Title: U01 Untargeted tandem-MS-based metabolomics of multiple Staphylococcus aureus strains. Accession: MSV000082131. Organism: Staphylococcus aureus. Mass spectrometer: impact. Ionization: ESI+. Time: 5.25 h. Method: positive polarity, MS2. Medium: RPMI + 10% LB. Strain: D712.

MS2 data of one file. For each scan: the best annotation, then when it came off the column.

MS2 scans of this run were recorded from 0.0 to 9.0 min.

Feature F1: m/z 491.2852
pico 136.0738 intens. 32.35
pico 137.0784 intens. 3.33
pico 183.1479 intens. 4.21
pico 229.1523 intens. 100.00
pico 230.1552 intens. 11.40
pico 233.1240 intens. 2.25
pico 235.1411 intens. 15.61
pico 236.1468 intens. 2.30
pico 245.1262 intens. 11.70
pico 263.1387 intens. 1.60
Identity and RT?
Ion formula C25H39N4O6+; adduct and structure open. Likely class: Carboxylic acids and derivatives. Confidence 0.99. Retention time: 216 s.
Peaks:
  245.1262 C14H17N2O2+
  235.1411 C13H19N2O2+
  229.1523 C11H21N2O3+
  183.1479 C10H19N2O+
  136.0738 C8H10NO+

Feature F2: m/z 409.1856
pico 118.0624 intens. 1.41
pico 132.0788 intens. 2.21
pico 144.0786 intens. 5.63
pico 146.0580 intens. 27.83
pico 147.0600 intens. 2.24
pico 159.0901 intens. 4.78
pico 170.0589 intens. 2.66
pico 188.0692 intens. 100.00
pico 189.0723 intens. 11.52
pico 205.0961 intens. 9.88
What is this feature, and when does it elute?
Ion formula C22H25N4O4+; adduct and structure open. Likely class: Indoles and derivatives. Confidence 0.99. Retention time: 63 s.
Ranked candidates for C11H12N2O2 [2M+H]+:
  Tryptophan, NC(Cc1c[nH]c2ccccc12)C(=O)O (0.30)
  not listed (0.70)
Peaks:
  205.0961 C11H13N2O2+
  188.0692 C11H10NO2+
  159.0901 C10H11N2+
  146.0580 C9H8NO+
  144.0786 C10H10N+

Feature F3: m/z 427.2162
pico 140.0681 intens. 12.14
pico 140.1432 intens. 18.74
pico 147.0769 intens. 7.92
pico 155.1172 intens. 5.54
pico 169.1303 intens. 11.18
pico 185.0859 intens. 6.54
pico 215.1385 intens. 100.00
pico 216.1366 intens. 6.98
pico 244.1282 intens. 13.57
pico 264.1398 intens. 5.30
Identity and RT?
Ion formula C19H31N4O7+; adduct and structure open. Confidence 0.90. Retention time: 145 s.
Ranked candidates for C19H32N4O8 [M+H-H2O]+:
  CC(C)C(NC(=O)C1CCCN1C(=O)C(NC(=O)C(N)CCC(=O)O)C(C)O)C(=O)O (in silico) (0.17)
  not listed (0.83)
Peaks:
  216.1366 C14H18NO+
  215.1385 C10H19N2O3+
  155.1172 C8H15N2O+
  140.1432 C9H18N+

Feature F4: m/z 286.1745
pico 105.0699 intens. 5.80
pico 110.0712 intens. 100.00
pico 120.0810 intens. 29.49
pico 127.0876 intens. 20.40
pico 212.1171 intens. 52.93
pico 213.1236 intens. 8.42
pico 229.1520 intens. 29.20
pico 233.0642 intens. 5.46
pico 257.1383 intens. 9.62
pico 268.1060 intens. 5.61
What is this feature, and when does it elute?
Ion C13H24N3O4+, likely [M+H]+ of C13H23N3O4; structure open. Confidence 0.93. Retention time: 61 s.
Ranked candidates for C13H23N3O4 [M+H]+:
  Gly-Pro-Ile, CCC(C)C(NC(=O)C1CCCN1C(=O)CN)C(=O)O (0.08)
  Gly-Pro-Leu, CC(C)CC(NC(=O)C1CCCN1C(=O)CN)C(=O)O (0.04)
  not listed (0.88)
Peaks:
  229.1520 C11H21N2O3+ (C2H3NO lost)
  105.0699 C8H9+

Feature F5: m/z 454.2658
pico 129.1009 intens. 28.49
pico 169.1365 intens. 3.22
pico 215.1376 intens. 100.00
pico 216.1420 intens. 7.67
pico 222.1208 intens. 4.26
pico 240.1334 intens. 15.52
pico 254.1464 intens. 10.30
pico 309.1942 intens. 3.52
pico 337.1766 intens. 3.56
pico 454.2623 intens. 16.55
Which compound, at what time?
Ion C21H36N5O6+, likely [M+H]+ of C21H35N5O6; structure open. Likely class: Polypeptides. Confidence 0.95. Retention time: 51 s.
Ranked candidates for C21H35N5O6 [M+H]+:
  CC(C)C(NC(=O)C1CCCN1C(=O)C(CCCCN)NC(=O)C1CCC(=O)N1)C(=O)O (in silico) (0.22)
  not listed (0.78)
Peaks:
  454.2623 C21H36N5O6+ precursor
  254.1464 C12H20N3O3+
  222.1208 C11H16N3O2+
  215.1376 C10H19N2O3+
  129.1009 C6H13N2O+

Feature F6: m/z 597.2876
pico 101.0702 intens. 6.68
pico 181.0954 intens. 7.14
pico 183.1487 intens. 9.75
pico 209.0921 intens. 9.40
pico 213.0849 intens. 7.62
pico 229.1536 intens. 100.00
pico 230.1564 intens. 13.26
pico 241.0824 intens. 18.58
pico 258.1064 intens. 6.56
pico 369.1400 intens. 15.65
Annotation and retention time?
Ion C26H41N6O10+, likely [M+H]+ of C26H40N6O10; structure open. Confidence 0.94. Retention time: 184 s.
Ranked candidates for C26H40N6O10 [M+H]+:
  CCC(C)C(NC(=O)C1CCCN1C(=O)C(CCC(N)=O)NC(=O)C(CCC(=O)O)NC(=O)C1CCC(=O)N1)C(=O)O (in silico) (0.11)
  CC(C)CC(NC(=O)C1CCCN1C(=O)C(CCC(N)=O)NC(=O)C(CCC(=O)O)NC(=O)C1CCC(=O)N1)C(=O)O (in silico) (0.03)
  not listed (0.86)
Peaks:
  369.1400 C15H21N4O7+
  258.1064 C10H16N3O5+
  229.1536 C11H21N2O3+
  183.1487 C10H19N2O+
  181.0954 C9H13N2O2+
  101.0702 C4H9N2O+

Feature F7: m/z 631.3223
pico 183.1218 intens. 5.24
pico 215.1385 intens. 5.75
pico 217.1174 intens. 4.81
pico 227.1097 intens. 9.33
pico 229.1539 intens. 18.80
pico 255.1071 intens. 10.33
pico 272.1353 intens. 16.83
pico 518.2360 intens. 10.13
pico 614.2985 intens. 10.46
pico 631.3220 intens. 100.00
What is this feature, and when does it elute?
Ion C26H47N8O8S+, likely [M+H]+ of C26H46N8O8S; structure open. Likely class: Polypeptides. Confidence 0.95. Retention time: 178 s.
Ranked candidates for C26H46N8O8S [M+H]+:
  CCC(C)C(NC(=O)C1CCCN1C(=O)C(CCSC)NC(=O)C(CC(=O)O)NC(=O)C(N)CCCNC(=N)N)C(=O)O (in silico) (0.11)
  not listed (0.89)
Peaks:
  631.3220 C26H47N8O8S+ precursor
  229.1539 C11H21N2O3+
  215.1385 C10H19N2O3+
  183.1218 C8H15N4O+

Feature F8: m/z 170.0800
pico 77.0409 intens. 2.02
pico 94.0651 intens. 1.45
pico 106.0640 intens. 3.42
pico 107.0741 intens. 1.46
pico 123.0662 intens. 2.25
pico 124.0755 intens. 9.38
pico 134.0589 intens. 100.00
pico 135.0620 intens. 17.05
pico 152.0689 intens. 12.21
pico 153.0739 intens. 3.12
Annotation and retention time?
C8H11NO3, seen as [M+H]+. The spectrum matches pyridoxine, Cc1ncc(CO)c(CO)c1O (MSI level 2). Belongs to Organoheterocyclic compounds / Pyridines and derivatives. Retention time: 21 s.
Peaks:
  152.0689 C8H10NO2+ (H2O lost)
  134.0589 C8H8NO+ (2 H2O lost)
  124.0755 C7H10NO+ (CH2O2 lost)
  106.0640 C7H8N+ (CH2O2 + H2O lost)

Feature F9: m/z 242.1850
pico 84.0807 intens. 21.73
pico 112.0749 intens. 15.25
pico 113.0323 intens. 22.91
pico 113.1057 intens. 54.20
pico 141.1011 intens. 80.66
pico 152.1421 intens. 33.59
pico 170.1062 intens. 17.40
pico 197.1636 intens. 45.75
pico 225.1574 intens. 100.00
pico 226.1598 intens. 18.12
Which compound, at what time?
Ion C12H24N3O2+, likely [M+H]+ of C12H23N3O2; structure open. Likely class: Carboxylic acids and derivatives. Confidence 0.85. Retention time: 41 s.
Ranked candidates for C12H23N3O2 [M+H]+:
  3-(4-aminobutyl)-6-(2-methylpropyl)piperazine-2,5-dione, CC(C)CC1NC(=O)C(CCCCN)NC1=O (0.27)
  3-(4-aminobutyl)-6-[(2S)-butan-2-yl]piperazine-2,5-dione, CCC(C)C1NC(=O)C(CCCCN)NC1=O (in silico) (0.08)
  not listed (0.65)
Peaks:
  225.1574 C12H21N2O2+ (NH3 lost)
  197.1636 C11H21N2O+ (CH3NO lost)
  152.1421 C10H18N+ (C2H6N2O2 lost)
  141.1011 C7H13N2O+
  113.1057 C6H13N2+
  113.0323 C4H5N2O2+
  112.0749 C6H10NO+
  84.0807 C5H10N+

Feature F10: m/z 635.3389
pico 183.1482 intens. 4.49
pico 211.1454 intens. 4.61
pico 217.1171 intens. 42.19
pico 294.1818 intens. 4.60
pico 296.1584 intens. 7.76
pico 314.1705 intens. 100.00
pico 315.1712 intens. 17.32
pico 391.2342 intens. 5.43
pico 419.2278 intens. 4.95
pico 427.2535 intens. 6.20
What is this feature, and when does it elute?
Ion C30H47N6O9+, likely [M+H]+ of C30H46N6O9; structure open. Likely class: Polypeptides. Confidence 0.92. Retention time: 213 s.
Ranked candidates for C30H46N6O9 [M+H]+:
  CC(C)CC(NC(=O)C1CCCN1C(=O)C1CCC(=O)N1)C(=O)N1CCCC1C(=O)N1CCCC1C(=O)NC(C(=O)O)C(C)O (in silico) (0.13)
  CCC(C)C(NC(=O)C1CCCN1C(=O)C1CCC(=O)N1)C(=O)N1CCCC1C(=O)N1CCCC1C(=O)NC(C(=O)O)C(C)O (in silico) (0.03)
  not listed (0.84)
Peaks:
  419.2278 C21H31N4O5+
  391.2342 C25H31N2O2+
  296.1584 C14H22N3O4+
  294.1818 C20H24NO+
  211.1454 C16H19+
  183.1482 C10H19N2O+

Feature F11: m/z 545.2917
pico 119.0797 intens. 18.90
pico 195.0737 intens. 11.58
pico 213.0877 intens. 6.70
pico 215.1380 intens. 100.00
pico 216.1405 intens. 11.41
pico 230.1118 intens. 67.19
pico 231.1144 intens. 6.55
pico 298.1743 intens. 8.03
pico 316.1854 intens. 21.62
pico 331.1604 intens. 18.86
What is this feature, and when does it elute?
Ion C23H41N6O9+, likely [M+H]+ of C23H40N6O9; structure open. Likely class: Carboxylic acids and derivatives. Confidence 0.99. Retention time: 64 s.
Ranked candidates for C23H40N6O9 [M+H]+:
  CC(C)C(NC(=O)C1CCCN1C(=O)C(NC(=O)C(CCC(N)=O)NC(=O)C(N)C(C)O)C(C)O)C(=O)O (in silico) (0.22)
  not listed (0.78)
Peaks:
  331.1604 C13H23N4O6+
  298.1743 C14H24N3O4+
  230.1118 C9H16N3O4+
  215.1380 C10H19N2O3+
  195.0737 C9H11N2O3+
  119.0797 C4H11N2O2+

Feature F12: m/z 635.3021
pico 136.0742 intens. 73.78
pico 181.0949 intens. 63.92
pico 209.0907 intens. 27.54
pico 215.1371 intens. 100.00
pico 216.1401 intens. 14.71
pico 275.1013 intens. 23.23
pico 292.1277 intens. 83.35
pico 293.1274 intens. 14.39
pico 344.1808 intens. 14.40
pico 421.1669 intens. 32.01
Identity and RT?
Ion C29H43N6O10+, likely [M+H]+ of C29H42N6O10; structure open. Likely class: Carboxylic acids and derivatives. Confidence 0.97. Retention time: 168 s.
Ranked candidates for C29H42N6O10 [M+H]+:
  CC(C)C(NC(=O)C1CCCN1C(=O)C(CCC(=O)O)NC(=O)C(CCC(N)=O)NC(=O)C(N)Cc1ccc(O)cc1)C(=O)O (in silico) (0.23)
  not listed (0.77)
Peaks:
  215.1371 C10H19N2O3+
  209.0907 C10H13N2O3+
  181.0949 C9H13N2O2+
  136.0742 C8H10NO+

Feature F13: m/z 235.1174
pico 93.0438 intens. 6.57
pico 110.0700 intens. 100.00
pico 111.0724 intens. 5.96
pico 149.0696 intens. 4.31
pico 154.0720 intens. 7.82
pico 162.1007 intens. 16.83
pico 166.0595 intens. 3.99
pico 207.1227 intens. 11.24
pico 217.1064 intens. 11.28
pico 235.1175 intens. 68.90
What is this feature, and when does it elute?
Ion formula C11H15N4O2+; adduct and structure open. Likely class: Carboxylic acids and derivatives. Confidence 1.00. Retention time: 20 s.
Peaks:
  235.1175 C11H15N4O2+ precursor
  217.1064 C11H13N4O+ (H2O lost)
  207.1227 C10H15N4O+ (CO lost)
  162.1007 C9H12N3+ (C2H3NO2 lost)
  149.0696 C8H9N2O+ (C3H6N2O lost)
  110.0700 C5H8N3+
  93.0438 C5H5N2+

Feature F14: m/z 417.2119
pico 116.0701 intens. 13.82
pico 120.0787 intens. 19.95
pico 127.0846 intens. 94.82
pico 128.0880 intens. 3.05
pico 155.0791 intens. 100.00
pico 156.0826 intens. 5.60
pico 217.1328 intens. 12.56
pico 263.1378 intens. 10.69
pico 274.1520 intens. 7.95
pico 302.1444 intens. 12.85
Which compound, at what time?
Ion C21H29N4O5+, likely [M+H]+ of C21H28N4O5; structure open. Likely class: Polypeptides. Confidence 0.96. Retention time: 209 s.
Ranked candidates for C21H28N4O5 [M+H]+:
  NCC(=O)N1CCCC1C(=O)NC(Cc1ccccc1)C(=O)N1CCCC1C(=O)O (in silico) (0.21)
  not listed (0.79)
Peaks:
  302.1444 C16H20N3O3+
  274.1520 C15H20N3O2+
  263.1378 C14H19N2O3+
  217.1328 C13H17N2O+
  155.0791 C7H11N2O2+
  127.0846 C6H11N2O+
  120.0787 C8H10N+
  116.0701 C5H10NO2+

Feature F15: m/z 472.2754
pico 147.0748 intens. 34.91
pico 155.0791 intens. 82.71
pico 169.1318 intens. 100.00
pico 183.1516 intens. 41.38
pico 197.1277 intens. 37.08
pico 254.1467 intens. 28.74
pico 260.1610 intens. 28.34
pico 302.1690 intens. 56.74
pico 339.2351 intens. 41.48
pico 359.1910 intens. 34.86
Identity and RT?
Ion C21H38N5O7+, likely [M+H]+ of C21H37N5O7; structure open. Likely class: Polypeptides. Confidence 0.95. Retention time: 161 s.
Ranked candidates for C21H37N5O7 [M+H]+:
  CC(C)CC(N)C(=O)NCC(=O)N1CCCC1C(=O)NC(C(=O)NC(CO)C(=O)O)C(C)C (in silico) (0.05)
  CCC(C)C(N)C(=O)NCC(=O)N1CCCC1C(=O)NC(C(=O)NC(CO)C(=O)O)C(C)C (in silico) (0.05)
  not listed (0.90)
Peaks:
  302.1690 C13H24N3O5+
  260.1610 C16H22NO2+
  254.1467 C12H20N3O3+
  197.1277 C10H17N2O2+
  169.1318 C9H17N2O+
  155.0791 C7H11N2O2+
  147.0748 C5H11N2O3+

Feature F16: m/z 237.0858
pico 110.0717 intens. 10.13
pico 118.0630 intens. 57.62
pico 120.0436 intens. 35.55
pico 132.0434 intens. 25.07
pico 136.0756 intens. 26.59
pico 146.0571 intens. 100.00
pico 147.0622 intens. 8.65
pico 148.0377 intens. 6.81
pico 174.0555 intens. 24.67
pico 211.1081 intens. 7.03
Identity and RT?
[M+H]+ of C11H12N2O4: Formylkynurenine, NC(CC(=O)c1ccccc1NC=O)C(=O)O. Likely class: Organooxygen compounds. Confidence 0.92. Retention time: 38 s.
Ranked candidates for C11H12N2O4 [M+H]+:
  Formylkynurenine, NC(CC(=O)c1ccccc1NC=O)C(=O)O (0.92)
  not listed (0.08)
Peaks:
  148.0377 C8H6NO2+ from *C(=O)c1ccccc1NC=O
  136.0756 C8H10NO+
  132.0434 C8H6NO+
  120.0436 C7H6NO+ from *c1ccccc1NC=O
  118.0630 C8H8N+

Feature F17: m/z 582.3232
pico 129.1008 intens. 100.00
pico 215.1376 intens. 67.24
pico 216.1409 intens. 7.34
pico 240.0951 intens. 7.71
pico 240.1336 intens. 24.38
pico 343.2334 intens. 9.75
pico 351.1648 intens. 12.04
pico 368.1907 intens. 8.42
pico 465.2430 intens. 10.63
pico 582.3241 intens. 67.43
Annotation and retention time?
Ion C26H44N7O8+, likely [M+H]+ of C26H43N7O8; structure open. Likely class: Polypeptides. Confidence 0.98. Retention time: 52 s.
Peaks:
  582.3241 C26H44N7O8+ precursor
  368.1907 C16H26N5O5+
  351.1648 C16H23N4O5+
  215.1376 C10H19N2O3+
  129.1008 C6H13N2O+

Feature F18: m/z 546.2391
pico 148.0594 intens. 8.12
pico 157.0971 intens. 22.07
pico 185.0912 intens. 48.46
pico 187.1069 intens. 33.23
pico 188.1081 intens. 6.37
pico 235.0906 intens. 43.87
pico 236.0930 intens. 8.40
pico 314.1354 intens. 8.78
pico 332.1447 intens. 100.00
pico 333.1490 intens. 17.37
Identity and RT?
Ion C22H36N5O11+, likely [M+H]+ of C22H35N5O11; structure open. Likely class: Polypeptides. Confidence 0.97. Retention time: 46 s.
Ranked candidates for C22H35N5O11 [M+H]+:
  CC(C)C(NC(=O)C(N)CC(=O)O)C(=O)N1CCCC1C(=O)NC(CO)C(=O)NC(CCC(=O)O)C(=O)O (in silico) (0.22)
  not listed (0.78)
Peaks:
  235.0906 C8H15N2O6+
  187.1069 C8H15N2O3+
  185.0912 C8H13N2O3+

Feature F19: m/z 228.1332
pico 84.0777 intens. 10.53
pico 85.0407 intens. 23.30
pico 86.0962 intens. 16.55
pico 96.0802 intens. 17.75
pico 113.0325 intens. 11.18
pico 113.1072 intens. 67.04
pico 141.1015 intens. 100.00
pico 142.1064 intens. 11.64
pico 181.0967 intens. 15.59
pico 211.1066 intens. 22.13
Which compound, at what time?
Ion C10H18N3O3+, likely [M+H]+ of C10H17N3O3; structure open. Likely class: Carboxylic acids and derivatives. Confidence 0.94. Retention time: 46 s.
Ranked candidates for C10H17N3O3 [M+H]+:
  Cordycedipeptide A, CCC(C)C1NC(=O)C(CC(N)=O)NC1=O (0.38)
  CC(C)CC1NC(=O)C(CC(N)=O)NC1=O (0.18)
  not listed (0.44)
Peaks:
  211.1066 C10H15N2O3+ (NH3 lost)
  181.0967 C9H13N2O2+ (CH5NO lost)
  141.1015 C7H13N2O+ (C3H5NO2 lost)
  113.1072 C6H13N2+
  113.0325 C4H5N2O2+
  96.0802 C6H10N+
  86.0962 C5H12N+

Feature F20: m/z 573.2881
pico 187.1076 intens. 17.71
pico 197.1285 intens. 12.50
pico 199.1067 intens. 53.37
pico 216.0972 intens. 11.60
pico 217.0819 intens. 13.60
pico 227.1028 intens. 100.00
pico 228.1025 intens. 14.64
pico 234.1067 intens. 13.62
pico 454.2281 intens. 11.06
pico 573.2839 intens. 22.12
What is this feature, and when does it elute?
Ion C24H41N6O10+, likely [M+H]+ of C24H40N6O10; structure open. Confidence 0.91. Retention time: 103 s.
Peaks:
  573.2839 C24H41N6O10+ precursor
  234.1067 C8H16N3O5+
  199.1067 C9H15N2O3+

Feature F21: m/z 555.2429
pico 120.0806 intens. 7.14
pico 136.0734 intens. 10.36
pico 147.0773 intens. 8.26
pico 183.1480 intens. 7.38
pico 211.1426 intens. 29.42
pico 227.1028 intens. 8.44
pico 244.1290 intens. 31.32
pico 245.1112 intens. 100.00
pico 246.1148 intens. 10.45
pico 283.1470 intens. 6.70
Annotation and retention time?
Ion C28H35N4O8+, likely [M+H]+ of C28H34N4O8; structure open. Likely class: Polypeptides. Confidence 0.94. Retention time: 197 s.
Ranked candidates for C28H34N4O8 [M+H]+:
  NC(Cc1ccccc1)C(=O)NC(Cc1ccc(O)cc1)C(=O)N1CCCC1C(=O)NC(CCC(=O)O)C(=O)O (in silico) (0.21)
  not listed (0.79)
Peaks:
  245.1112 C10H17N2O5+
  211.1426 C11H19N2O2+
  183.1480 C10H19N2O+
  136.0734 C8H10NO+
  120.0806 C8H10N+

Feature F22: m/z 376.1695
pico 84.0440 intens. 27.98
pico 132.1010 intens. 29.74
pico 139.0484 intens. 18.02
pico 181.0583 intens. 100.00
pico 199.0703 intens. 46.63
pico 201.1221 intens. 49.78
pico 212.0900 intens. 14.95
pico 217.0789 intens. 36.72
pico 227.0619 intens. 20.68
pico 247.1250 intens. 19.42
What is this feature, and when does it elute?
Ion C15H26N3O8+, likely [M+H]+ of C15H25N3O8; structure open. Confidence 0.97. Retention time: 57 s.
Ranked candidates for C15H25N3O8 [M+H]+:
  Glu-Asp-Leu, CC(C)CC(NC(=O)C(CC(=O)O)NC(=O)C(N)CCC(=O)O)C(=O)O (0.18)
  Glu-Asp-Ile, CCC(C)C(NC(=O)C(CC(=O)O)NC(=O)C(N)CCC(=O)O)C(=O)O (0.08)
  not listed (0.74)
Peaks:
  247.1250 C10H19N2O5+
  217.0789 C8H13N2O5+
  212.0900 C10H14NO4+
  201.1221 C9H17N2O3+
  199.0703 C8H11N2O4+
  181.0583 C8H9N2O3+
  139.0484 C6H7N2O2+
  132.1010 C6H14NO2+
  84.0440 C4H6NO+

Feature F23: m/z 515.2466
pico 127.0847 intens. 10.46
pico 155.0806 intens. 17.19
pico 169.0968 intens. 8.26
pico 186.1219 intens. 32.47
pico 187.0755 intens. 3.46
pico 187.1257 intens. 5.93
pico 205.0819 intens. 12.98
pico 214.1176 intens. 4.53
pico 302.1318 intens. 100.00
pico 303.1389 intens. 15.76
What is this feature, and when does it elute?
Ion C21H35N6O9+, likely [M+H]+ of C21H34N6O9; structure open. Likely class: Carboxylic acids and derivatives. Confidence 0.98. Retention time: 49 s.
Ranked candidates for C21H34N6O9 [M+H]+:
  CC(C)C(NC(=O)C(N)CC(N)=O)C(=O)N1CCCC1C(=O)NCC(=O)NC(CCC(=O)O)C(=O)O (in silico) (0.21)
  not listed (0.79)
Peaks:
  302.1318 C12H20N3O6+
  214.1176 C9H16N3O3+
  205.0819 C8H9N6O+
  186.1219 C8H16N3O2+
  169.0968 C8H13N2O2+
  155.0806 C7H11N2O2+
  127.0847 C6H11N2O+

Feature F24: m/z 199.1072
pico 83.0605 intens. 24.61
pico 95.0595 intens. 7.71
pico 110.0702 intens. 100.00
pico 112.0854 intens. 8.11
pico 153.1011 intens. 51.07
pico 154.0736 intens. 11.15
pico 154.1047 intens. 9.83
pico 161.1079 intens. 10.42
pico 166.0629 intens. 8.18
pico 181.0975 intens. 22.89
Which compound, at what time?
Ion C9H15N2O3+, likely [M+H]+ of C9H14N2O3; structure open. Confidence 0.92. Retention time: 30 s.
Peaks:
  153.1011 C8H13N2O+ (CH2O2 lost)
  95.0595 C5H7N2+
  83.0605 C4H7N2+

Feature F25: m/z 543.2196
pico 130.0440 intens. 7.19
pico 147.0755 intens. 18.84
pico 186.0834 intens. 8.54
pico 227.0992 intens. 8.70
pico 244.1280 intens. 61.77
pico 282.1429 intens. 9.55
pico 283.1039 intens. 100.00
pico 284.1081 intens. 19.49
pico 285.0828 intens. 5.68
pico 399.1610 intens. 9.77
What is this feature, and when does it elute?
Ion formula C28H32N4NaO6+; adduct and structure open. Confidence 0.93. Retention time: 116 s.
Peaks:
  186.0834 C5H13N3NaO3+

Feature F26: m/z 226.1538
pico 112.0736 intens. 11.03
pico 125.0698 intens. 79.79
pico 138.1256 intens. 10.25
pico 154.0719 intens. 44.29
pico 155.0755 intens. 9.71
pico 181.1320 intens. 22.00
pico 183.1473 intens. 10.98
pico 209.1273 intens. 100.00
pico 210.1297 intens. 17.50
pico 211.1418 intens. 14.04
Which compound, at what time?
Ion C11H20N3O2+, likely [M+H]+ of C11H19N3O2; structure open. Likely class: Carboxylic acids and derivatives. Confidence 0.88. Retention time: 24 s.
Ranked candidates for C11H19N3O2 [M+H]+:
  NCCCCC1NC(=O)C2CCCN2C1=O (0.39)
  not listed (0.61)
Peaks:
  209.1273 C11H17N2O2+ (NH3 lost)
  183.1473 C10H19N2O+ (HNCO lost)
  181.1320 C10H17N2O+ (CH3NO lost)
  138.1256 C9H16N+ (C2H4N2O2 lost)
  125.0698 C6H9N2O+
  112.0736 C6H10NO+

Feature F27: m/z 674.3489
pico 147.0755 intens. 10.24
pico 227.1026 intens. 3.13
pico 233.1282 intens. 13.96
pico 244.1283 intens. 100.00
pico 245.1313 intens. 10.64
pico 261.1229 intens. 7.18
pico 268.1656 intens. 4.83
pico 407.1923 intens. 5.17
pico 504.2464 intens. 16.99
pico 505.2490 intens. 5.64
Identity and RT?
Ion C32H48N7O9+, likely [M+H]+ of C32H47N7O9; structure open. Confidence 0.98. Retention time: 182 s.
Ranked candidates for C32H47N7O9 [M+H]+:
  CC(N)C(=O)NC(C(=O)N1CCCC1C(=O)NC(Cc1ccc(O)cc1)C(=O)N1CCCC1C(=O)NC(CCC(N)=O)C(=O)O)C(C)C (0.45)
  not listed (0.55)
Peaks:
  504.2464 C29H34N3O5+
  407.1923 C24H27N2O4+
  147.0755 C5H11N2O3+

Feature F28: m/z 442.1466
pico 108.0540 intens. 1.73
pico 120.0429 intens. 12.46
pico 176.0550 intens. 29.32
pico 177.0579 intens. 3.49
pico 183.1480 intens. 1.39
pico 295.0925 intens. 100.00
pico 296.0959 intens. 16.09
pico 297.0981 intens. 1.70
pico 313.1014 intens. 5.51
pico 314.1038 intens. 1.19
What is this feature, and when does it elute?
folic acid, C19H19N7O6, [M+H]+, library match (level 2). SMILES Nc1nc(=O)c2nc(CNc3ccc(C(=O)NC(CCC(=O)O)C(=O)O)cc3)cnc2[nH]1. Belongs to Carboxylic acids and derivatives. Retention time: 174 s.
Peaks:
  313.1014 C14H13N6O3+
  120.0429 C7H6NO+
  108.0540 C5H6N3+

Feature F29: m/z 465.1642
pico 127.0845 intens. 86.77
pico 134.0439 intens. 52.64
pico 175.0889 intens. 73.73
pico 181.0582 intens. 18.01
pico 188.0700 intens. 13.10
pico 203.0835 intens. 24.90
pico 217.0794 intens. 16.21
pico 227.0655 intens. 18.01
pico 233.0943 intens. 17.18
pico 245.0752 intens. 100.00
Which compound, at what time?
Ion C17H29N4O9S+, likely [M+H]+ of C17H28N4O9S; structure open. Likely class: Polypeptides. Confidence 0.98. Retention time: 29 s.
Ranked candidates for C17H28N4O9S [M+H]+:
  CSCCC(NC(=O)C(C)N)C(=O)NC(CCC(=O)O)C(=O)NC(CC(=O)O)C(=O)O (in silico) (0.22)
  not listed (0.78)
Peaks:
  245.0752 C9H13N2O6+
  217.0794 C8H13N2O5+
  188.0700 C11H10NO2+
  181.0582 C8H9N2O3+
  175.0889 C7H15N2OS+
  134.0439 C4H8NO4+
  127.0845 C6H11N2O+

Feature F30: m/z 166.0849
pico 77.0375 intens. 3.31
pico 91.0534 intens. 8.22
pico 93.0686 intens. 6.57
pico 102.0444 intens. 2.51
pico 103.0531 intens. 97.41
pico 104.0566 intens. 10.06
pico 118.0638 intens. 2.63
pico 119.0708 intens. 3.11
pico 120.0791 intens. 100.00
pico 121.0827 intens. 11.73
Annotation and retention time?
[M+H]+ of Phenylalanine (C9H11NO2); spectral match. NC(Cc1ccccc1)C(=O)O A positional isomer or stereoisomer could give the same spectrum. Class: Organic acids and derivatives > Carboxylic acids and derivatives. Retention time: 34 s.
Peaks:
  120.0791 C8H10N+ phenylalanine immonium
  103.0531 C8H7+ (CH5NO2 lost)
  93.0686 C7H9+ from *Cc1ccccc1
  91.0534 C7H7+ benzyl/tropylium

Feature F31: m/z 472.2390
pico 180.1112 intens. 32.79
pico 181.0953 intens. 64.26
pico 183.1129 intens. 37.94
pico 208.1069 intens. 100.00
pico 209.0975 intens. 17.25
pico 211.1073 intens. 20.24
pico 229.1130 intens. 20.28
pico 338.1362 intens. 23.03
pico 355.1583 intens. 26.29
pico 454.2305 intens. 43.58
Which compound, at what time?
Ion C20H34N5O8+, likely [M+H]+ of C20H33N5O8; structure open. Confidence 0.96. Retention time: 69 s.
Ranked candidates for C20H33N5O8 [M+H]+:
  CC(C)C(NC(=O)C(CCC(=O)O)NC(=O)C1CCCN1C(=O)C(N)CCC(N)=O)C(=O)O (in silico) (0.12)
  not listed (0.88)
Peaks:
  355.1583 C15H23N4O6+
  229.1130 C5H17N4O6+
  211.1073 C10H15N2O3+
  208.1069 C10H14N3O2+
  181.0953 C9H13N2O2+
  180.1112 C9H14N3O+

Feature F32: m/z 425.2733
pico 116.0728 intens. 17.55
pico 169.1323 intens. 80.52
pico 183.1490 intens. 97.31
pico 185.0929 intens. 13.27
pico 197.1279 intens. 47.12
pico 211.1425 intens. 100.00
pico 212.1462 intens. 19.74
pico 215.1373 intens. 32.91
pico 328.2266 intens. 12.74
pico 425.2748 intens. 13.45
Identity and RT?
Ion C21H37N4O5+, likely [M+H]+ of C21H36N4O5; structure open. Confidence 0.94. Retention time: 213 s.
Ranked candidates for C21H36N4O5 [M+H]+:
  CC(C)CC(N)C(=O)N1CCCC1C(=O)NC(C(=O)N1CCCC1C(=O)O)C(C)C (in silico) (0.14)
  CCC(C)C(N)C(=O)N1CCCC1C(=O)NC(C(=O)N1CCCC1C(=O)O)C(C)C (in silico) (0.04)
  not listed (0.82)
Peaks:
  425.2748 C21H37N4O5+ precursor
  215.1373 C10H19N2O3+
  211.1425 C11H19N2O2+
  197.1279 C10H17N2O2+
  169.1323 C9H17N2O+

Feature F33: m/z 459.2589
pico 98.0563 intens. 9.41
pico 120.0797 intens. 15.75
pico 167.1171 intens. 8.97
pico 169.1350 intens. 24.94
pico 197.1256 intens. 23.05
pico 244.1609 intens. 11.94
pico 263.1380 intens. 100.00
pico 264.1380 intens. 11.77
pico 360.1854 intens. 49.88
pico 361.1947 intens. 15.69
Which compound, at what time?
Ion C24H35N4O5+, likely [M+H]+ of C24H34N4O5; structure open. Likely class: Polypeptides. Confidence 0.92. Retention time: 228 s.
Ranked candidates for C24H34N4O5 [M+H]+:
  CC(C)C(N)C(=O)N1CCCC1C(=O)N1CCCC1C(=O)NC(Cc1ccccc1)C(=O)O (in silico) (0.23)
  not listed (0.77)
Peaks:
  361.1947 C21H29O5+ (C3H6N4 lost)
  360.1854 C19H26N3O4+ (C5H9NO lost)
  263.1380 C14H19N2O3+
  244.1609 C11H22N3O3+
  197.1256 C10H17N2O2+
  167.1171 C9H15N2O+
  120.0797 C8H10N+

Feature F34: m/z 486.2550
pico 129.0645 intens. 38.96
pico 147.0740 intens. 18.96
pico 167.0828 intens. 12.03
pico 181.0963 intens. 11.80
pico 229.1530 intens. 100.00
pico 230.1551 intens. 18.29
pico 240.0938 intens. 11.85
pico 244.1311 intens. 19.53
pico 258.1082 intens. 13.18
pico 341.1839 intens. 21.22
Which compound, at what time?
Ion C21H36N5O8+, likely [M+H]+ of C21H35N5O8; structure open. Confidence 0.91. Retention time: 88 s.
Peaks:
  341.1839 C20H25N2O3+
  244.1311 C15H18NO2+
  240.0938 C10H14N3O4+
  229.1530 C11H21N2O3+
  181.0963 C9H13N2O2+
  167.0828 C13H11+
  147.0740 C5H11N2O3+
  129.0645 C5H9N2O2+

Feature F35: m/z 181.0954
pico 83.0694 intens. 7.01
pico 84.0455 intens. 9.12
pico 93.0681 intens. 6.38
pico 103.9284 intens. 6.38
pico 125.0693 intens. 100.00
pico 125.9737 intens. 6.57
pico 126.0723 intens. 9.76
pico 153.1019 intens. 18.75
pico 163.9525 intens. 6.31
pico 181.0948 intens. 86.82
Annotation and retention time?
Ion formula C9H13N2O2+; adduct and structure open. Possibly formed in the source. Confidence 0.94. Retention time: 150 s.
Peaks:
  181.0948 C9H13N2O2+ precursor
  153.1019 C8H13N2O+ (CO lost)
  125.0693 C6H9N2O+ (C3H4O lost)
  93.0681 C7H9+ (C2H4N2O2 lost)

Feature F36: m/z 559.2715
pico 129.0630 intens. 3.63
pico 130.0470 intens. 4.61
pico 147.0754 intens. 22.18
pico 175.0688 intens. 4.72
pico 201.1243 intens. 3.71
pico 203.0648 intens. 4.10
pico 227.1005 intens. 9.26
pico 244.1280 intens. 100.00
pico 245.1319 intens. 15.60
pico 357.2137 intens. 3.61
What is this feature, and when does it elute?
Ion C23H39N6O10+, likely [M+H]+ of C23H38N6O10; structure open. Likely class: Polypeptides. Confidence 0.93. Retention time: 98 s.
Peaks:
  175.0688 C6H11N2O4+
  147.0754 C5H11N2O3+

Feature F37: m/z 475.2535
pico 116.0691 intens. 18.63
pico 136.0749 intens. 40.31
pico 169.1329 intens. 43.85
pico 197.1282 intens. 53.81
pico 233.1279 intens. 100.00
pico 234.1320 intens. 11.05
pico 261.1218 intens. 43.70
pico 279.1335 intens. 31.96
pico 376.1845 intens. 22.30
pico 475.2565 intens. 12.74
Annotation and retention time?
Ion C24H35N4O6+, likely [M+H]+ of C24H34N4O6; structure open. Likely class: Polypeptides. Confidence 0.97. Retention time: 190 s.
Ranked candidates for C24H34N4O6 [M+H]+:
  CC(C)C(N)C(=O)N1CCCC1C(=O)NC(Cc1ccc(O)cc1)C(=O)N1CCCC1C(=O)O (in silico) (0.23)
  not listed (0.77)
Peaks:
  376.1845 C19H26N3O5+ (C5H9NO lost)
  261.1218 C14H17N2O3+
  233.1279 C13H17N2O2+
  197.1282 C10H17N2O2+
  169.1329 C9H17N2O+
  136.0749 C8H10NO+
  116.0691 C5H10NO2+

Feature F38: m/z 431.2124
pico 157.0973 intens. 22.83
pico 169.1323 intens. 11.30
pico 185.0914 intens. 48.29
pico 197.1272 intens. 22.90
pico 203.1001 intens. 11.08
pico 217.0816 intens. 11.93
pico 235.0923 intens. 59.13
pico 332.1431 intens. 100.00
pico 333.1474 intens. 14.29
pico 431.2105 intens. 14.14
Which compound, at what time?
Ion C18H31N4O8+, likely [M+H]+ of C18H30N4O8; structure open. Likely class: Polypeptides. Confidence 0.92. Retention time: 31 s.
Ranked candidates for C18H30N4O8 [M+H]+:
  CC(C)C(N)C(=O)N1CCCC1C(=O)NC(CO)C(=O)NC(CCC(=O)O)C(=O)O (in silico) (0.19)
  not listed (0.81)
Peaks:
  431.2105 C18H31N4O8+ precursor
  332.1431 C13H22N3O7+ (C5H9NO lost)
  203.1001 C8H15N2O4+
  197.1272 C10H17N2O2+
  185.0914 C8H13N2O3+
  169.1323 C9H17N2O+
